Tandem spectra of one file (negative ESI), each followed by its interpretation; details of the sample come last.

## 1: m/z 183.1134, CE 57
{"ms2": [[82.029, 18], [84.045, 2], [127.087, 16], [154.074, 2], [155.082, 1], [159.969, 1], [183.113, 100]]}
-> Composition C9H15N2O2-; not identified further. Possibly formed in the source. (p = 1.00). tR 114 s.
Peaks:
m/z 82.029 C4H4NO-
m/z 84.045 C4H6NO- loss of C5H9NO
m/z 127.087 C6H11N2O- loss of C3H4O
m/z 155.082 C7H11N2O2- loss of C2H4
m/z 183.113 precursor

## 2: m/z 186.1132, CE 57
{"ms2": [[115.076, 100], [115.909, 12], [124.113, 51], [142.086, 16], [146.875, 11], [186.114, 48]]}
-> Likely formula C9H17NO3 ([M-H]-, ion C9H16NO3-). Likely class: Carboxylic acids and derivatives. (p = 0.98). tR 108 s.
Peaks:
m/z 115.076 C6H11O2- loss of C3H5NO
m/z 124.113 C8H14N- loss of CH2O3
m/z 142.086 C7H12NO2- loss of C2H4O
m/z 186.114 precursor
Candidates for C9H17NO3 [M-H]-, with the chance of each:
0.50 4-methyl-2-(2-oxopropylamino)pentanoic acid, CC(=O)CNC(CC(C)C)C(=O)O
0.05 3-methyl-2-(2-oxopropylamino)pentanoic acid, CCC(C)C(NCC(C)=O)C(=O)O
0.45 something else

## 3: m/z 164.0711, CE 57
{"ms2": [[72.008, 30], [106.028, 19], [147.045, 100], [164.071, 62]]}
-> Phenylalanine, NC(Cc1ccccc1)C(=O)O; C9H11NO2, [M-H]-. No standard was run. Likely class: Carboxylic acids and derivatives. (p = 0.94). tR 112 s.
Peaks:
m/z 72.008 C2H2NO2- loss of C7H8
m/z 106.028 C6H4NO- loss of C3H6O
m/z 147.045 C9H7O2- loss of NH3
m/z 164.071 precursor
Candidates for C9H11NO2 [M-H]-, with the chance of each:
0.94 Phenylalanine, NC(Cc1ccccc1)C(=O)O
0.06 something else

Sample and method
MS platform: Thermo Q Exactive HF hybrid Orbitrap
Sample metadata: run type: medium control; medium: Brain Heart Infusion; treatment: PicrotinPicrotoxinin; material: bacterial growth medium; dose: 20 µM; sample source: bacterial growth media
Project: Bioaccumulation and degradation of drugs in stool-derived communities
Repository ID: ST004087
